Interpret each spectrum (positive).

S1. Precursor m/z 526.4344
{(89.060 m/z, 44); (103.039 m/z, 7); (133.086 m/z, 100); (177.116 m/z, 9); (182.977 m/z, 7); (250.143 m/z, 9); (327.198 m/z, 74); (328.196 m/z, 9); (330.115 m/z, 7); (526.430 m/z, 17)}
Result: C27H60NO8+; most likely C27H56O8 as [M+NH4]+. No structure assigned. Confidence 0.93. Retention time: 4.4 min.
Fragment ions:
- 526.430 C27H60NO8+ precursor
- 328.196 C13H30NO8+
- 327.198 C14H31O8+
- 103.039 C4H7O3+
Candidates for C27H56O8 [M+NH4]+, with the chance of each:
- 0.19 CCCCCCCCCCCCCOCCOCCOCCOCCOCCOCCOCCO
- 0.10 CCCCCCCCCCCC(C)OCCOCCOCCOCCOCCOCCOCCO (in silico)
- 0.71 something else

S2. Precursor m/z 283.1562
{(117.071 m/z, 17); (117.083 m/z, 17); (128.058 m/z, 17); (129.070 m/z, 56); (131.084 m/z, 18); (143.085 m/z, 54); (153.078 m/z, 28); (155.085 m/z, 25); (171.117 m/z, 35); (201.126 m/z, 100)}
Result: CC(C)(O)C1=CCC23COC(C2)C(O)(C(=O)O)CCC13; C15H22O5, [M+H]+. No standard was run. Class: Prenol lipids. Confidence 1.00. Retention time: 2.2 min.
Fragment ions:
- 201.126 C14H17O+ loss of CH6O4
- 171.117 C13H15+
- 155.085 C12H11+
- 143.085 C11H11+
- 131.084 C10H11+
- 129.070 C10H9+
- 117.071 C9H9+
Candidates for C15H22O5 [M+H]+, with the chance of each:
- 1.00 CC(C)(O)C1=CCC23COC(C2)C(O)(C(=O)O)CCC13
- 0.00 something else

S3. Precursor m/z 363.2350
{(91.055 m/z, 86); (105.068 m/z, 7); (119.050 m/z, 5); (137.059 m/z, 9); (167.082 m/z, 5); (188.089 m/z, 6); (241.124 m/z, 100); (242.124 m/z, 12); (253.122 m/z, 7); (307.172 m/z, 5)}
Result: Ion formula C25H31O2+; adduct and structure open. Class: Stilbenes. Confidence 0.91. Retention time: 4.3 min.
Fragment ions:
- 307.172 C21H23O2+ loss of C4H8
- 253.122 C17H17O2+
- 241.124 C16H17O2+
- 137.059 C8H9O2+
- 119.050 C8H7O+
- 91.055 C7H7+

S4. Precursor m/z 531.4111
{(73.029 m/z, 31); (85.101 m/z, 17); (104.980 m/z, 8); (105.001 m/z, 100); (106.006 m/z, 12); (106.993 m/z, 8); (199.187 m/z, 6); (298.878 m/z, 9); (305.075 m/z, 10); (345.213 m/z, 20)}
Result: C30H59O5S+; most likely C30H58O5S as [M+H]+. No structure assigned. Class: Carboxylic acids and derivatives. Confidence 0.95. Retention time: 5.8 min.
Fragment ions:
- 345.213 C18H33O4S+
- 105.001 C3H5O2S+
- 85.101 C6H13+
- 73.029 C3H5O2+
Candidates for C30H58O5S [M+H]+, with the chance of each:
- 0.30 Didodecyl 3,3'-sulphinylbispropionate, CCCCCCCCCCCCOC(=O)CC[S+]([O-])CCC(=O)OCCCCCCCCCCCC
- 0.04 CCCCCCCCCCCCOC(=O)CCSCCC(=O)OCCCCCCC(O)CCCCC
- 0.03 CCCCCCCCCCCCOC(=O)CCSCC(O)C(=O)OCCCCCCCCCCCC
- 0.03 CCCCCCCCCCCCOC(=O)CCSCCC(=O)OCCCCCCCCCCCCO (in silico)
- 0.60 something else

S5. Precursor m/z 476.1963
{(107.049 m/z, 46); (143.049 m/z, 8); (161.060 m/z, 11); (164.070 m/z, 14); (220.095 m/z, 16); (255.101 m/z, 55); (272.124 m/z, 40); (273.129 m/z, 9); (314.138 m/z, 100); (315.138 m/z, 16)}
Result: C24H30NO9+; most likely C24H29NO9 as [M+H]+. No structure assigned. Class: Isoquinolines and derivatives. Confidence 0.97. Retention time: 2.5 min.
Fragment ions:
- 315.138 C22H19O2+
- 314.138 C18H20NO4+
- 255.101 C16H15O3+
- 220.095 C12H14NO3+
- 164.070 C9H10NO2+
- 161.060 C10H9O2+
- 143.049 C10H7O+
- 107.049 C7H7O+

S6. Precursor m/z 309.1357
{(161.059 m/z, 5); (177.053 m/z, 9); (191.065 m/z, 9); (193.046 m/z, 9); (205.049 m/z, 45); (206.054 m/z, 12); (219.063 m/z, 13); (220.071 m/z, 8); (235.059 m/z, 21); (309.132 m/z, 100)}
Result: [M+H]+ of C16H20O6: Toddalolactone, COc1cc2oc(=O)ccc2c(OC)c1CC(O)C(C)(C)O, or an isomer much like it. Confidence 0.90. Retention time: 2.3 min.
Fragment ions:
- 309.132 C16H21O6+ precursor
- 235.059 C12H11O5+ loss of C4H10O
- 219.063 C12H11O4+ loss of C4H10O2
- 205.049 C11H9O4+
- 177.053 C10H9O3+
- 161.059 C10H9O2+
Candidates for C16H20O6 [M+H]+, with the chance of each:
- 0.44 Toddalolactone, COc1cc2oc(=O)ccc2c(OC)c1CC(O)C(C)(C)O
- 0.36 Isomexoticin, COc1cc(OC)c2ccc(=O)oc2c1CC(O)C(C)(C)O
- 0.20 something else

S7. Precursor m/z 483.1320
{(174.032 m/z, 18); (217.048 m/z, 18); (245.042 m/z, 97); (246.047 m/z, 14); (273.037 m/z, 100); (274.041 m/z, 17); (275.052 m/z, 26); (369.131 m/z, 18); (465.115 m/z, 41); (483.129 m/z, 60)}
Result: C25H23O10+; most likely C25H22O10 as [M+H]+. No structure assigned. Class: Benzodioxanes. Confidence 0.92. Retention time: 3.2 min.
Fragment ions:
- 483.129 C25H23O10+ precursor
- 465.115 C25H21O9+ loss of H2O
- 369.131 C21H21O6+
- 275.052 C14H11O6+
- 273.037 C14H9O6+
- 245.042 C13H9O5+
- 217.048 C12H9O4+

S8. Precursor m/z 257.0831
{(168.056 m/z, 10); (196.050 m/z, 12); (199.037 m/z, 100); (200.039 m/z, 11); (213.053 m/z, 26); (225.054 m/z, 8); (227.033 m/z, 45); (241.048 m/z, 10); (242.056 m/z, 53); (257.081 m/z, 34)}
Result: C15H13O4+; most likely C15H12O4 as [M+H]+. No structure assigned. Confidence 0.99. Retention time: 3.2 min.
Fragment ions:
- 257.081 C15H13O4+ precursor
- 241.048 C14H9O4+ loss of CH4
- 227.033 C13H7O4+ loss of C2H6
- 225.054 C14H9O3+ loss of CH4O
- 213.053 C13H9O3+ loss of C2H4O
- 199.037 C12H7O3+ loss of C3H6O

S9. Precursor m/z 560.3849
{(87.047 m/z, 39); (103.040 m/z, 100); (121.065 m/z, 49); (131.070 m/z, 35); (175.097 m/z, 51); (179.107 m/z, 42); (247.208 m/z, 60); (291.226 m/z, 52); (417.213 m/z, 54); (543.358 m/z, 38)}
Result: Ion formula C29H54NO9+; adduct and structure open. Confidence 0.97. Retention time: 4.2 min.
Fragment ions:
- 543.358 C29H51O9+ loss of NH3
- 417.213 C20H33O9+
- 247.208 C17H27O+
- 179.107 C11H15O2+
- 175.097 C8H15O4+
- 131.070 C6H11O3+
- 121.065 C8H9O+
- 103.040 C4H7O3+

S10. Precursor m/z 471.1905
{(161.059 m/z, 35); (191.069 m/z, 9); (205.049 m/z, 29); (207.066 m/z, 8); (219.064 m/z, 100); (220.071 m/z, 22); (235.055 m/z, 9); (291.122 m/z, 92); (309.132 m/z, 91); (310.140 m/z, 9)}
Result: C22H31O11+; most likely C22H30O11 as [M+H]+. No structure assigned. Confidence 0.93. Retention time: 2.4 min.
Fragment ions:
- 309.132 C16H21O6+
- 291.122 C16H19O5+
- 219.064 C12H11O4+
- 207.066 C11H11O4+
- 205.049 C11H9O4+
- 191.069 C11H11O3+
- 161.059 C10H9O2+
Candidates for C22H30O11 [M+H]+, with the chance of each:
- 0.26 COc1cc2oc(=O)ccc2c(OC)c1CC(O)C(C)(C)OC1OC(CO)C(O)C(O)C1O
- 0.05 COc1cc(OC)c2ccc(=O)oc2c1CC(O)C(C)(C)OC1OC(CO)C(O)C(O)C1O (in silico)
- 0.04 COc1cc2oc(=O)ccc2c(OC)c1CC(OC1OC(CO)C(O)C(O)C1O)C(C)(C)O
- 0.65 something else

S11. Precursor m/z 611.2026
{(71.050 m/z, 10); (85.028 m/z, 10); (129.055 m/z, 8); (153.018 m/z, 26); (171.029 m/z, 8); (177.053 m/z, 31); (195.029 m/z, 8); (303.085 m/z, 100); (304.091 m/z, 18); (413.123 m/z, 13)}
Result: [M+H]+ of C28H34O15: Neohesperidin, COc1ccc(C2CC(=O)c3c(O)cc(OC4OC(CO)C(O)C(O)C4OC4OC(C)C(O)C(O)C4O)cc3O2)cc1O, or an isomer much like it. Confidence 0.95. Retention time: 2.3 min.
Fragment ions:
- 413.123 C22H21O8+
- 303.085 C16H15O6+
- 195.029 C9H7O5+
- 177.053 C10H9O3+
- 171.029 C7H7O5+
- 153.018 C7H5O4+
- 129.055 C6H9O3+
- 85.028 C4H5O2+
- 71.050 C4H7O+
Candidates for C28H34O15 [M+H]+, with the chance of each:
- 0.30 Hesperidin, COc1ccc(C2CC(=O)c3c(O)cc(OC4OC(COC5OC(C)C(O)C(O)C5O)C(O)C(O)C4O)cc3O2)cc1O
- 0.15 Neohesperidin, COc1ccc(C2CC(=O)c3c(O)cc(OC4OC(CO)C(O)C(O)C4OC4OC(C)C(O)C(O)C4O)cc3O2)cc1O
- 0.55 something else

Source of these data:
MS platform: Maxis II HD Bruker q-TOF
Preparation in this study: Pooled pure compounds per plate column, analysed by LC-ESI-MS/MS on a Maxis II HD Bruker q-TOF in positive mode with one LC method.
Study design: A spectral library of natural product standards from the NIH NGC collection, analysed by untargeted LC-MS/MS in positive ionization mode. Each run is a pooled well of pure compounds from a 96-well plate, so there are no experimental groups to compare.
Material: 4,5-dihydroxy-3-propylcyclopent-2-en-1-one
Run type: standard
Project: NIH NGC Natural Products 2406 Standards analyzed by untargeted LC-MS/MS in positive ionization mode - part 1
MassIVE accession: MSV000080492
